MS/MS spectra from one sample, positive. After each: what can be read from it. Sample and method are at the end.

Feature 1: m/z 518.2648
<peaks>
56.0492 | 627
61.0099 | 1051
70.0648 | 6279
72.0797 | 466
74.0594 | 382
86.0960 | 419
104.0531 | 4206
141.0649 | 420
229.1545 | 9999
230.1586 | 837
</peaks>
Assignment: C22H40N5O7S+; most likely C22H39N5O7S as [M+H]+. No structure assigned. Estimated probability 0.98. RT 8.0 min.
Peak formulas, by exact mass: 229.1545 C11H21N2O3+; 104.0531 C4H10NS+; 86.0960 C5H12N+; 70.0648 C4H8N+; 61.0099 C2H5S+; 56.0492 C3H6N+

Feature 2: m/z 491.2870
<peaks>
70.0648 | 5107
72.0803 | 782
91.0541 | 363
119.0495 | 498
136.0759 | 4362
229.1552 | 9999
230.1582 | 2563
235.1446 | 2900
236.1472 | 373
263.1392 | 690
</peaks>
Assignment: Composition C25H39N4O6+; not identified further. Estimated probability 1.00. RT 8.3 min.
Peak formulas, by exact mass: 263.1392 C14H19N2O3+; 235.1446 C13H19N2O2+; 229.1552 C11H21N2O3+; 136.0759 C8H10NO+; 119.0495 C8H7O+; 72.0803 C4H10N+; 70.0648 C4H8N+

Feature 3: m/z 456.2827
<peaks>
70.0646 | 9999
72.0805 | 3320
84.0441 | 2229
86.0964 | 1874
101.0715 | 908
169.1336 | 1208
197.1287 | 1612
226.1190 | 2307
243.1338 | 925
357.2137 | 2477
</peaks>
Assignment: C21H38N5O6+; most likely C21H37N5O6 as [M+H]+. No structure assigned. Estimated probability 0.98. RT 7.7 min.
Peak formulas, by exact mass: 357.2137 C16H29N4O5+ (loss of C5H9NO); 243.1338 C11H19N2O4+; 226.1190 C10H16N3O3+; 197.1287 C10H17N2O2+; 169.1336 C9H17N2O+; 101.0715 C4H9N2O+; 86.0964 C5H12N+; 84.0441 C4H6NO+; 72.0805 C4H10N+; 70.0646 C4H8N+

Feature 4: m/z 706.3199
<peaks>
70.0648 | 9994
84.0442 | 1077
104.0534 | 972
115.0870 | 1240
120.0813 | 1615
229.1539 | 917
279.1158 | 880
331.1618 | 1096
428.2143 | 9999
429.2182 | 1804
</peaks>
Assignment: C32H48N7O9S+; most likely C32H47N7O9S as [M+H]+. No structure assigned. Estimated probability 0.94. RT 8.0 min.
Chance of each structure for C32H47N7O9S [M+H]+: CSCCC(N)C(=O)NC(Cc1ccccc1)C(=O)N1CCCC1C(=O)N1CCCC1C(=O)NC(CCC(N)=O)C(=O)NC(CO)C(=O)O (in silico), p=0.18; not listed, p=0.82
Peak formulas, by exact mass: 428.2143 C18H30N5O7+; 331.1618 C13H23N4O6+; 279.1158 C14H19N2O2S+; 120.0813 C8H10N+; 115.0870 C5H11N2O+; 104.0534 C4H10NS+; 84.0442 C4H6NO+; 70.0648 C4H8N+

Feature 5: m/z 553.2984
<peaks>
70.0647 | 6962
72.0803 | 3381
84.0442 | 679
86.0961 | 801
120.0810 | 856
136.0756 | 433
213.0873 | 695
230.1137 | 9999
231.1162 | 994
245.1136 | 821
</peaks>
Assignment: Composition C25H41N6O8+; not identified further. Estimated probability 0.99. RT 8.0 min.
Peak formulas, by exact mass: 245.1136 C10H17N2O5+; 230.1137 C9H16N3O4+; 213.0873 C9H13N2O4+; 136.0756 C8H10NO+; 120.0810 C8H10N+; 86.0961 C5H12N+; 84.0442 C4H6NO+; 72.0803 C4H10N+; 70.0647 C4H8N+

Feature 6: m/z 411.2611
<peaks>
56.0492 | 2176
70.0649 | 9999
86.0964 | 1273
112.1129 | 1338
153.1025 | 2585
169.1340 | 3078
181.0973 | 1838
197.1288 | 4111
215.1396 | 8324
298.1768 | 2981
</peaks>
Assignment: C20H35N4O5+; most likely C20H34N4O5 as [M+H]+. No structure assigned. Estimated probability 0.97. RT 7.7 min.
Peak formulas, by exact mass: 298.1768 C14H24N3O4+; 215.1396 C10H19N2O3+; 197.1288 C10H17N2O2+; 181.0973 C9H13N2O2+; 169.1340 C9H17N2O+; 153.1025 C8H13N2O+; 112.1129 C7H14N+; 86.0964 C5H12N+; 70.0649 C4H8N+; 56.0492 C3H6N+

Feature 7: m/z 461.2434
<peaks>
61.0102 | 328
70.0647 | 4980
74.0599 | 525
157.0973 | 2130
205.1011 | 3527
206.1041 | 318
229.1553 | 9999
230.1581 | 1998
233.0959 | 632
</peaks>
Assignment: Composition C20H37N4O6S+; not identified further. Class: Carboxylic acids and derivatives. Estimated probability 1.00. RT 8.0 min.
Peak formulas, by exact mass: 229.1553 C11H21N2O3+; 157.0973 C7H13N2O2+; 74.0599 C3H8NO+; 70.0647 C4H8N+

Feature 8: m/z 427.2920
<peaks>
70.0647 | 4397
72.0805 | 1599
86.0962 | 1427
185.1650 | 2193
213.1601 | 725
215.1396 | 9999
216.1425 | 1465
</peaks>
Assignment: C21H39N4O5+; most likely C21H38N4O5 as [M+H]+. No structure assigned. Estimated probability 0.99. RT 8.1 min.
Chance of each structure for C21H38N4O5 [M+H]+: CC(C)CC(NC(=O)C(N)C(C)C)C(=O)N1CCCC1C(=O)NC(C(=O)O)C(C)C, p=0.15; CCC(C)C(NC(=O)C(N)C(C)C)C(=O)N1CCCC1C(=O)NC(C(=O)O)C(C)C (in silico), p=0.07; not listed, p=0.78
Peak formulas, by exact mass: 215.1396 C10H19N2O3+; 213.1601 C11H21N2O2+; 185.1650 C10H21N2O+; 86.0962 C5H12N+; 72.0805 C4H10N+; 70.0647 C4H8N+

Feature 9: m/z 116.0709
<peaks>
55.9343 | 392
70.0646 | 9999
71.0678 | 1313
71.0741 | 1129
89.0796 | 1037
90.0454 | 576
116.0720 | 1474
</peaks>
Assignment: Composition C5H10NO2+; not identified further. Possibly formed in the source. Estimated probability 1.00. RT 8.1 min.
Peak formulas, by exact mass: 116.0720 C5H10NO2+ (precursor); 70.0646 C4H8N+ (loss of CH2O2)

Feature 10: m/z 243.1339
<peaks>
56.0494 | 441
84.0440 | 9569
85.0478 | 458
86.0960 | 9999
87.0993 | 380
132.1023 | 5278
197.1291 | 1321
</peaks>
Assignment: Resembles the [M+H]+ spectrum of Pyroglutamylvaline (CC(C)C(NC(=O)C1CCC(=O)N1)C(=O)O, m/z 229.1183); the precursor differs by +CH2. That gives C11H18N2O4 ([M+H]+). Likely change: one more CH2 (methylated form or homolog). The scaffold is a hypothesis. RT 7.5 min.
Peak formulas, by exact mass: 197.1291 C10H17N2O2+ (loss of CH2O2); 132.1023 C6H14NO2+; 86.0960 C5H12N+; 84.0440 C4H6NO+; 56.0494 C3H6N+

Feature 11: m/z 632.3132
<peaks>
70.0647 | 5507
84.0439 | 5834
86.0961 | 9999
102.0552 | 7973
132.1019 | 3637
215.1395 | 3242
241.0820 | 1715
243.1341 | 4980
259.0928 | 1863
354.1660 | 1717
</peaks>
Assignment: C27H46N5O12+; most likely C27H45N5O12 as [M+H]+. No structure assigned. Estimated probability 0.94. RT 8.0 min.
Peak formulas, by exact mass: 354.1660 C16H24N3O6+; 259.0928 C10H15N2O6+; 243.1341 C11H19N2O4+; 241.0820 C10H13N2O5+; 215.1395 C10H19N2O3+; 132.1019 C6H14NO2+; 102.0552 C4H8NO2+; 86.0961 C5H12N+; 84.0439 C4H6NO+; 70.0647 C4H8N+

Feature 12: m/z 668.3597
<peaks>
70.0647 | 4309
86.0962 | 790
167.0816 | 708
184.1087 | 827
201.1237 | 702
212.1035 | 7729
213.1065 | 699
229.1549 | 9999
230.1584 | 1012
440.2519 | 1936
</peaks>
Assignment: C30H50N7O10+; most likely C30H49N7O10 as [M+H]+. No structure assigned. Estimated probability 0.99. RT 8.4 min.
Peak formulas, by exact mass: 440.2519 C20H34N5O6+; 229.1549 C11H21N2O3+; 212.1035 C9H14N3O3+; 201.1237 C9H17N2O3+; 184.1087 C8H14N3O2+; 167.0816 C8H11N2O2+; 86.0962 C5H12N+; 70.0647 C4H8N+

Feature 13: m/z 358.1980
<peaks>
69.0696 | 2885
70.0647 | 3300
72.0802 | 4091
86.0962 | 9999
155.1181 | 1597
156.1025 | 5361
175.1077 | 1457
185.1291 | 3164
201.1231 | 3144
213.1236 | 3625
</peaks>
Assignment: C16H28N3O6+; most likely C16H27N3O6 as [M+H]+. No structure assigned. Estimated probability 0.95. RT 8.1 min.
Peak formulas, by exact mass: 213.1236 C10H17N2O3+; 201.1231 C9H17N2O3+; 185.1291 C9H17N2O2+; 175.1077 C7H15N2O3+; 156.1025 C8H14NO2+; 155.1181 C8H15N2O+; 86.0962 C5H12N+; 72.0802 C4H10N+; 70.0647 C4H8N+; 69.0696 C5H9+

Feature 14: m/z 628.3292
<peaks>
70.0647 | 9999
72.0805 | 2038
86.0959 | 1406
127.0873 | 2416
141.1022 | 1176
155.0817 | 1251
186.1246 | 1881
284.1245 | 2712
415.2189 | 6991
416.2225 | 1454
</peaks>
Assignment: C27H46N7O10+; most likely C27H45N7O10 as [M+H]+. No structure assigned. Estimated probability 0.91. RT 7.5 min.
Peak formulas, by exact mass: 415.2189 C18H31N4O7+; 284.1245 C12H18N3O5+; 186.1246 C8H16N3O2+; 155.0817 C7H11N2O2+; 141.1022 C7H13N2O+; 127.0873 C6H11N2O+; 86.0959 C5H12N+; 72.0805 C4H10N+; 70.0647 C4H8N+

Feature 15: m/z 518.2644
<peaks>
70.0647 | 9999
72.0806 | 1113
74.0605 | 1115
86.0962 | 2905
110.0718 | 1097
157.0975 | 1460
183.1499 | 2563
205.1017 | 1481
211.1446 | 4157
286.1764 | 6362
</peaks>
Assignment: C22H40N5O7S+; most likely C22H39N5O7S as [M+H]+. No structure assigned. Class: Polypeptides. Estimated probability 0.96. RT 7.6 min.
Peak formulas, by exact mass: 286.1764 C13H24N3O4+; 211.1446 C11H19N2O2+; 183.1499 C10H19N2O+; 157.0975 C7H13N2O2+; 110.0718 C5H8N3+; 86.0962 C5H12N+; 74.0605 C3H8NO+; 72.0806 C4H10N+; 70.0647 C4H8N+

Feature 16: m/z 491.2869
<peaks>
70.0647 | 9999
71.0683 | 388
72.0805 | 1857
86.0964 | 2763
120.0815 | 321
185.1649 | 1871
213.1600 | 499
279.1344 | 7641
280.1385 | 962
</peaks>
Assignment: C25H39N4O6+; most likely C25H38N4O6 as [M+H]+. No structure assigned. Estimated probability 0.99. RT 7.9 min.
Chance of each structure for C25H38N4O6 [M+H]+: CCC(C)C(N)C(=O)NC(C(=O)N1CCCC1C(=O)NC(Cc1ccc(O)cc1)C(=O)O)C(C)C (in silico), p=0.08; CCC(C)C(NC(=O)C(N)C(C)C)C(=O)N1CCCC1C(=O)NC(Cc1ccc(O)cc1)C(=O)O (in silico), p=0.03; not listed, p=0.89
Peak formulas, by exact mass: 279.1344 C14H19N2O4+; 213.1600 C11H21N2O2+; 185.1649 C10H21N2O+; 86.0964 C5H12N+; 72.0805 C4H10N+; 70.0647 C4H8N+

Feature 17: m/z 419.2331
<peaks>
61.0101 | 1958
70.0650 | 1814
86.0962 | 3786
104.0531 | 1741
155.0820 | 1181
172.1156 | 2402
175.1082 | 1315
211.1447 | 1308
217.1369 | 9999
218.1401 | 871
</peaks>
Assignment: C18H35N4O5S+; most likely C18H34N4O5S as [M+H]+. No structure assigned. Estimated probability 0.97. RT 8.0 min.
Chance of each structure for C18H34N4O5S [M+H]+: CSCCC(N)C(=O)NC(CC(C)C)C(=O)NCC(=O)NC(C(=O)O)C(C)C (in silico), p=0.07; CCC(C)C(NC(=O)C(N)CCSC)C(=O)NCC(=O)NC(C(=O)O)C(C)C (in silico), p=0.05; not listed, p=0.88
Peak formulas, by exact mass: 217.1369 C10H21N2OS+; 211.1447 C11H19N2O2+; 175.1082 C7H15N2O3+; 172.1156 C9H18NS+; 155.0820 C7H11N2O2+; 104.0531 C4H10NS+; 86.0962 C5H12N+; 70.0650 C4H8N+; 61.0101 C2H5S+

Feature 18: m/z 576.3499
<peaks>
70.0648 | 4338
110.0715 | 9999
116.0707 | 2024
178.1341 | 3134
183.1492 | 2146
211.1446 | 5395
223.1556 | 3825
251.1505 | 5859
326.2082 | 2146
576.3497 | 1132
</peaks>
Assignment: C28H46N7O6+; most likely C28H45N7O6 as [M+H]+. No structure assigned. Estimated probability 0.99. RT 8.1 min.
Chance of each structure for C28H45N7O6 [M+H]+: CC(C)CC(NC(=O)C1CCCN1C(=O)C(CC(C)C)NC(=O)C(N)Cc1cnc[nH]1)C(=O)N1CCCC1C(=O)O, p=0.30; CC(C)CC(N)C(=O)NC(Cc1cnc[nH]1)C(=O)N1CCCC1C(=O)NC(CC(C)C)C(=O)N1CCCC1C(=O)O (in silico), p=0.04; not listed, p=0.66
Peak formulas, by exact mass: 576.3497 C28H46N7O6+ (precursor); 251.1505 C12H19N4O2+; 223.1556 C11H19N4O+; 211.1446 C11H19N2O2+; 183.1492 C10H19N2O+; 178.1341 C10H16N3+; 116.0707 C5H10NO2+; 110.0715 C5H8N3+; 70.0648 C4H8N+

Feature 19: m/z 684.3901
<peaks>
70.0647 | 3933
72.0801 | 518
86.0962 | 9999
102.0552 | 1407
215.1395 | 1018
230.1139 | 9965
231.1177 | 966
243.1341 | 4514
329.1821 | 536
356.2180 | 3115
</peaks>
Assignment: C31H54N7O10+; most likely C31H53N7O10 as [M+H]+. No structure assigned. Estimated probability 0.97. RT 8.2 min.
Peak formulas, by exact mass: 356.2180 C17H30N3O5+; 243.1341 C11H19N2O4+; 230.1139 C9H16N3O4+; 215.1395 C10H19N2O3+; 102.0552 C4H8NO2+; 86.0962 C5H12N+; 72.0801 C4H10N+; 70.0647 C4H8N+

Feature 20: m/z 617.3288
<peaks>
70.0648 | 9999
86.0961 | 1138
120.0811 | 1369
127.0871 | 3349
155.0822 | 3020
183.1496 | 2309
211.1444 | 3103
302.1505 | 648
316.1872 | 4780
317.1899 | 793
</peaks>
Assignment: C30H45N6O8+; most likely C30H44N6O8 as [M+H]+. No structure assigned. Estimated probability 0.98. RT 8.7 min.
Chance of each structure for C30H44N6O8 [M+H]+: CC(C)CC(NC(=O)C1CCCN1C(=O)C(Cc1ccccc1)NC(=O)C1CCCN1C(=O)CN)C(=O)NC(CO)C(=O)O (in silico), p=0.08; CCC(C)C(NC(=O)C1CCCN1C(=O)C(Cc1ccccc1)NC(=O)C1CCCN1C(=O)CN)C(=O)NC(CO)C(=O)O (in silico), p=0.08; not listed, p=0.84
Peak formulas, by exact mass: 316.1872 C14H26N3O5+; 302.1505 C16H20N3O3+; 211.1444 C11H19N2O2+; 183.1496 C10H19N2O+; 155.0822 C7H11N2O2+; 127.0871 C6H11N2O+; 120.0811 C8H10N+; 86.0961 C5H12N+; 70.0648 C4H8N+

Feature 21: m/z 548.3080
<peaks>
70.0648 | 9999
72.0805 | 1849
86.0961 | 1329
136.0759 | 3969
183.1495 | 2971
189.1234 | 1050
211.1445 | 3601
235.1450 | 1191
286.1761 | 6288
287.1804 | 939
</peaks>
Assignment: C27H42N5O7+; most likely C27H41N5O7 as [M+H]+. No structure assigned. Estimated probability 0.97. RT 7.9 min.
Chance of each structure for C27H41N5O7 [M+H]+: CC(C)CC(NC(=O)C1CCCN1C(=O)C(NC(=O)C(N)Cc1ccc(O)cc1)C(C)C)C(=O)NCC(=O)O (in silico), p=0.07; CCC(C)C(NC(=O)C1CCCN1C(=O)C(NC(=O)C(N)Cc1ccc(O)cc1)C(C)C)C(=O)NCC(=O)O (in silico), p=0.04; not listed, p=0.89
Peak formulas, by exact mass: 286.1761 C13H24N3O4+; 235.1450 C13H19N2O2+; 211.1445 C11H19N2O2+; 189.1234 C8H17N2O3+; 183.1495 C10H19N2O+; 136.0759 C8H10NO+; 86.0961 C5H12N+; 72.0805 C4H10N+; 70.0648 C4H8N+

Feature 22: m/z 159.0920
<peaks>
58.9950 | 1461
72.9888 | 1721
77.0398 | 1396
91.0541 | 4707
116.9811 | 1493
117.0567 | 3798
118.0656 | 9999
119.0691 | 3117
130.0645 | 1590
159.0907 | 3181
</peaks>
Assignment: Composition C10H11N2+; not identified further. Estimated probability 0.93. RT 7.7 min.
Peak formulas, by exact mass: 159.0907 C10H11N2+ (precursor); 130.0645 C9H8N+ (loss of CH3N); 118.0656 C8H8N+ (loss of C2H3N); 117.0567 C8H7N+•; 91.0541 C7H7+ (loss of C3H4N2)

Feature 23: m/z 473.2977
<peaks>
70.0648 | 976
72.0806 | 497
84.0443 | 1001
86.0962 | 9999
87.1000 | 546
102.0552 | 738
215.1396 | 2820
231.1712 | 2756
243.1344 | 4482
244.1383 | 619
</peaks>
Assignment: Composition C22H41N4O7+; not identified further. Estimated probability 1.00. RT 8.5 min.
Peak formulas, by exact mass: 243.1344 C11H19N2O4+; 231.1712 C11H23N2O3+; 215.1396 C10H19N2O3+; 102.0552 C4H8NO2+; 86.0962 C5H12N+; 84.0443 C4H6NO+; 72.0806 C4H10N+; 70.0648 C4H8N+

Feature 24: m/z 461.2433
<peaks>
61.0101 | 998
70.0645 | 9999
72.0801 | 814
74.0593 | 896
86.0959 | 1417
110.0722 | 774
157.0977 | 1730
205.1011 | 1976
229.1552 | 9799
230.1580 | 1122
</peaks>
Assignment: C20H37N4O6S+; most likely C20H36N4O6S as [M+H]+. No structure assigned. Class: Carboxylic acids and derivatives. Estimated probability 0.95. RT 8.3 min.
Chance of each structure for C20H36N4O6S [M+H]+: CCC(C)C(NC(=O)C1CCCN1C(=O)C(CCSC)NC(=O)C(N)C(C)O)C(=O)O (in silico), p=0.11; CSCCC(NC(=O)C(N)C(C)O)C(=O)N1CCCC1C(=O)NC(CC(C)C)C(=O)O (in silico), p=0.05; not listed, p=0.84
Peak formulas, by exact mass: 229.1552 C11H21N2O3+; 157.0977 C7H13N2O2+; 110.0722 C5H8N3+; 86.0959 C5H12N+; 74.0593 C3H8NO+; 72.0801 C4H10N+; 70.0645 C4H8N+; 61.0101 C2H5S+

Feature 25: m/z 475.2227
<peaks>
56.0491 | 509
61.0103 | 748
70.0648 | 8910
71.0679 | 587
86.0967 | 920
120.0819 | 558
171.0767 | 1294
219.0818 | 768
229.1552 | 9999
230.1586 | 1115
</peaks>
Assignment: Composition C20H35N4O7S+; not identified further. Estimated probability 1.00. RT 8.3 min.
Peak formulas, by exact mass: 229.1552 C11H21N2O3+; 171.0767 C7H11N2O3+; 120.0819 C8H10N+; 86.0967 C5H12N+; 70.0648 C4H8N+; 61.0103 C2H5S+; 56.0491 C3H6N+

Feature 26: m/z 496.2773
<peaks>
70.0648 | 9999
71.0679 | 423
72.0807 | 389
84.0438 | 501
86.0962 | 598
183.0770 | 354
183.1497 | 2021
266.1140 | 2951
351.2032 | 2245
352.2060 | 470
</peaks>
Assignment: C23H38N5O7+; most likely C23H37N5O7 as [M+H]+. No structure assigned. Estimated probability 0.93. RT 8.5 min.
Chance of each structure for C23H37N5O7 [M+H]+: CCC(C)C(NC(=O)C1CCCN1C(=O)CNC(=O)C1CCC(=O)N1)C(=O)NC(C(=O)O)C(C)C (in silico), p=0.08; CC(C)CC(NC(=O)C1CCCN1C(=O)CNC(=O)C1CCC(=O)N1)C(=O)NC(C(=O)O)C(C)C (in silico), p=0.06; not listed, p=0.86
Peak formulas, by exact mass: 351.2032 C17H27N4O4+; 266.1140 C12H16N3O4+; 183.1497 C10H19N2O+; 86.0962 C5H12N+; 84.0438 C4H6NO+; 70.0648 C4H8N+

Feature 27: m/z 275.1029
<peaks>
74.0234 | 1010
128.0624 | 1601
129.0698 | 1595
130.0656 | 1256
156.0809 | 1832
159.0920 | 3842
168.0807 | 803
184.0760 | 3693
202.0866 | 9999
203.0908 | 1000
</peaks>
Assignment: Formula only (level 4): C14H14N2O4, [M+H]+. RT 7.7 min.
Peak formulas, by exact mass: 202.0866 C12H12NO2+ (loss of C2H3NO2); 184.0760 C12H10NO+ (loss of C2H5NO3); 168.0807 C12H10N+; 159.0920 C10H11N2+; 156.0809 C11H10N+; 130.0656 C9H8N+; 129.0698 C10H9+; 128.0624 C10H8+•; 74.0234 C2H4NO2+

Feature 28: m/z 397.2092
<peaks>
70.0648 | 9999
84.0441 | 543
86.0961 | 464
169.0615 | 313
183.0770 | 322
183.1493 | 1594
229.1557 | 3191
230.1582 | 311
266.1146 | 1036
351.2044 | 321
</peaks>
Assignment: C18H29N4O6+; most likely C18H28N4O6 as [M+H]+. No structure assigned. Estimated probability 0.90. RT 7.7 min.
Chance of each structure for C18H28N4O6 [M+H]+: CCC(C)C(NC(=O)C1CCCN1C(=O)CNC(=O)C1CCC(=O)N1)C(=O)O (in silico), p=0.11; CC(C)CC(NC(=O)C1CCCN1C(=O)CNC(=O)C1CCC(=O)N1)C(=O)O (in silico), p=0.03; not listed, p=0.86
Peak formulas, by exact mass: 266.1146 C12H16N3O4+; 229.1557 C11H21N2O3+; 183.1493 C10H19N2O+; 86.0961 C5H12N+; 84.0441 C4H6NO+; 70.0648 C4H8N+

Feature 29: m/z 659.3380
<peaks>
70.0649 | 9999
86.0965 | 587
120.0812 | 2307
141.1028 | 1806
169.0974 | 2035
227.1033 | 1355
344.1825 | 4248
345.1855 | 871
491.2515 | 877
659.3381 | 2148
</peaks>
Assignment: C32H47N6O9+; most likely C32H46N6O9 as [M+H]+. No structure assigned. Estimated probability 0.98. RT 8.8 min.
Chance of each structure for C32H46N6O9 [M+H]+: CC(N)C(=O)N1CCCC1C(=O)NC(Cc1ccccc1)C(=O)N1CCCC1C(=O)NC(CCC(=O)O)C(=O)NC(C(=O)O)C(C)C (in silico), p=0.24; not listed, p=0.76
Peak formulas, by exact mass: 659.3381 C32H47N6O9+ (precursor); 491.2515 C24H35N4O7+; 344.1825 C15H26N3O6+; 227.1033 C10H15N2O4+; 169.0974 C8H13N2O2+; 141.1028 C7H13N2O+; 120.0812 C8H10N+; 86.0965 C5H12N+; 70.0649 C4H8N+

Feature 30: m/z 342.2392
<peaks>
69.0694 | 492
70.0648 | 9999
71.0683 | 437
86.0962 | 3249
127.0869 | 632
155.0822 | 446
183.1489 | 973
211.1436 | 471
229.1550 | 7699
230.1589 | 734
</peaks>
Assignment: [M+H]+, C17H31N3O4, CCC(C)C(N)C(=O)N1CCCC1C(=O)NC(C(=O)O)C(C)CC, diprotin A [level 2] Regioisomers cannot be ruled out by MS2. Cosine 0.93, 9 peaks. RT 7.9 min.
Peak formulas, by exact mass: 229.1550 C11H21N2O3+; 211.1436 C11H19N2O2+; 183.1489 C10H19N2O+; 86.0962 C5H12N+; 70.0648 C4H8N+; 69.0694 C5H9+

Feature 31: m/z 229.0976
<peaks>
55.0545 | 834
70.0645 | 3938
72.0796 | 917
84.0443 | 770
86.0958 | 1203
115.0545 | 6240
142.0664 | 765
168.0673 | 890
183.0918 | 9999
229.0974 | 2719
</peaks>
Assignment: Composition C13H13N2O2+; not identified further. Estimated probability 0.99. RT 7.8 min.
Peak formulas, by exact mass: 229.0974 C13H13N2O2+ (precursor); 183.0918 C12H11N2+ (loss of CH2O2); 115.0545 C9H7+; 84.0443 C4H6NO+; 70.0645 C4H8N+; 55.0545 C4H7+

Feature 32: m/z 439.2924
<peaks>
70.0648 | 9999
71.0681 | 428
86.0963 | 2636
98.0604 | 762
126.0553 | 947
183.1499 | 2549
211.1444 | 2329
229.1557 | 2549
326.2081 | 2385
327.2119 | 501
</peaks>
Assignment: C22H39N4O5+; most likely C22H38N4O5 as [M+H]+. No structure assigned. Estimated probability 0.99. RT 8.4 min.
Chance of each structure for C22H38N4O5 [M+H]+: CC(C)CC(N)C(=O)N1CCCC1C(=O)N1CCCC1C(=O)NC(CC(C)C)C(=O)O, p=0.04; CCC(C)C(NC(=O)C1CCCN1C(=O)C1CCCN1C(=O)C(N)CC(C)C)C(=O)O (in silico), p=0.04; CCC(C)C(N)C(=O)N1CCCC1C(=O)N1CCCC1C(=O)NC(C(=O)O)C(C)CC (in silico), p=0.03; CCC(C)C(N)C(=O)N1CCCC1C(=O)N1CCCC1C(=O)NC(CC(C)C)C(=O)O (in silico), p=0.03; not listed, p=0.86
Peak formulas, by exact mass: 326.2081 C16H28N3O4+; 229.1557 C11H21N2O3+; 211.1444 C11H19N2O2+; 183.1499 C10H19N2O+; 126.0553 C6H8NO2+; 98.0604 C5H8NO+; 86.0963 C5H12N+; 70.0648 C4H8N+

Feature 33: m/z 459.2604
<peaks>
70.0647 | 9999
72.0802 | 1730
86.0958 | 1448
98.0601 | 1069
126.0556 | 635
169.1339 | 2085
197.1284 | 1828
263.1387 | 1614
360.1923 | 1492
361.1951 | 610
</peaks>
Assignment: C24H35N4O5+; most likely C24H34N4O5 as [M+H]+. No structure assigned. Estimated probability 0.96. RT 8.6 min.
Chance of each structure for C24H34N4O5 [M+H]+: CC(C)C(N)C(=O)N1CCCC1C(=O)N1CCCC1C(=O)NC(Cc1ccccc1)C(=O)O (in silico), p=0.22; not listed, p=0.78
Peak formulas, by exact mass: 360.1923 C19H26N3O4+ (loss of C5H9NO); 263.1387 C14H19N2O3+; 197.1284 C10H17N2O2+; 169.1339 C9H17N2O+; 126.0556 C6H8NO2+; 98.0601 C5H8NO+; 86.0958 C5H12N+; 72.0802 C4H10N+; 70.0647 C4H8N+

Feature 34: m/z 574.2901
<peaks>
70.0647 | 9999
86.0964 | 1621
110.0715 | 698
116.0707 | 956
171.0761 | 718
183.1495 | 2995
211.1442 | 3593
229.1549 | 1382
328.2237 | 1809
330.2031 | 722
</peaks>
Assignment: C25H44N5O8S+; most likely C25H43N5O8S as [M+H]+. No structure assigned. Estimated probability 0.97. RT 8.6 min.
Peak formulas, by exact mass: 330.2031 C15H28N3O5+; 328.2237 C16H30N3O4+; 229.1549 C11H21N2O3+; 211.1442 C11H19N2O2+; 183.1495 C10H19N2O+; 171.0761 C7H11N2O3+; 116.0707 C5H10NO2+; 110.0715 C5H8N3+; 86.0964 C5H12N+; 70.0647 C4H8N+

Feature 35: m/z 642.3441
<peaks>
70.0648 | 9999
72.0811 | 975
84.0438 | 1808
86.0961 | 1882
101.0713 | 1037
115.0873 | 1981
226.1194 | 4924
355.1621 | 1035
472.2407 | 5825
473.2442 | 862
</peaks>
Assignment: C28H48N7O10+; most likely C28H47N7O10 as [M+H]+. No structure assigned. Estimated probability 0.97. RT 7.7 min.
Peak formulas, by exact mass: 472.2407 C20H34N5O8+; 355.1621 C15H23N4O6+; 226.1194 C10H16N3O3+; 115.0873 C5H11N2O+; 101.0713 C4H9N2O+; 86.0961 C5H12N+; 84.0438 C4H6NO+; 72.0811 C4H10N+; 70.0648 C4H8N+

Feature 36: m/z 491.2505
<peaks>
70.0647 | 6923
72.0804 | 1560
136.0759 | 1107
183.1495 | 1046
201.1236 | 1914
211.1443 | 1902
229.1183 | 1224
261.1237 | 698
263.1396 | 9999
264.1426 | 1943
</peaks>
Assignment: C24H35N4O7+; most likely C24H34N4O7 as [M+H]+. No structure assigned. Class: Carboxylic acids and derivatives. Estimated probability 0.95. RT 8.0 min.
Chance of each structure for C24H34N4O7 [M+H]+: CC(C)C(N)C(=O)NC(CCC(=O)O)C(=O)N1CCCC1C(=O)NC(Cc1ccccc1)C(=O)O (in silico), p=0.21; not listed, p=0.79
Peak formulas, by exact mass: 263.1396 C14H19N2O3+; 261.1237 C14H17N2O3+; 229.1183 C10H17N2O4+; 211.1443 C11H19N2O2+; 201.1236 C9H17N2O3+; 183.1495 C10H19N2O+; 136.0759 C8H10NO+; 72.0804 C4H10N+; 70.0647 C4H8N+

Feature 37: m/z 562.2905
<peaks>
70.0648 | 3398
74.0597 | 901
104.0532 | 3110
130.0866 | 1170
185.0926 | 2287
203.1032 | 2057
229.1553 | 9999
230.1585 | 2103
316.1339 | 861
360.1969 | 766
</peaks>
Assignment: C24H44N5O8S+; most likely C24H43N5O8S as [M+H]+. No structure assigned. Estimated probability 0.94. RT 8.1 min.
Chance of each structure for C24H43N5O8S [M+H]+: CSCCC(NC(=O)C(NC(=O)C(N)C(C)O)C(C)O)C(=O)N1CCCC1C(=O)NC(CC(C)C)C(=O)O (in silico), p=0.07; CCC(C)C(NC(=O)C1CCCN1C(=O)C(CCSC)NC(=O)C(NC(=O)C(N)C(C)O)C(C)O)C(=O)O (in silico), p=0.05; not listed, p=0.88
Peak formulas, by exact mass: 316.1339 C13H22N3O4S+; 229.1553 C11H21N2O3+; 203.1032 C8H15N2O4+; 185.0926 C8H13N2O3+; 130.0866 C6H12NO2+; 104.0532 C4H10NS+; 74.0597 C3H8NO+; 70.0648 C4H8N+

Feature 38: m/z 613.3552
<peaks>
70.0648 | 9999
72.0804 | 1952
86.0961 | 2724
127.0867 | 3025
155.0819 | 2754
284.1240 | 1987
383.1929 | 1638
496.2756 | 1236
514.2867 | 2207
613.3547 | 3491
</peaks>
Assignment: C28H49N6O9+; most likely C28H48N6O9 as [M+H]+. No structure assigned. Estimated probability 0.95. RT 8.0 min.
Peak formulas, by exact mass: 613.3547 C28H49N6O9+ (precursor); 514.2867 C23H40N5O8+ (loss of C5H9NO); 496.2756 C23H38N5O7+; 383.1929 C17H27N4O6+; 284.1240 C12H18N3O5+; 155.0819 C7H11N2O2+; 127.0867 C6H11N2O+; 86.0961 C5H12N+; 72.0804 C4H10N+; 70.0648 C4H8N+

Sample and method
Source: Pseudomonas aeruginosa
MS platform: timsTOF Pro
Sample metadata: method: reversed-phase C18 LC-MS, ESI positive, timsTOF Pro; material: bacterial cell pellet; extract: methanol; strain: isolate ESP027; time: grown to OD600 about 2; medium: LB medium
Study: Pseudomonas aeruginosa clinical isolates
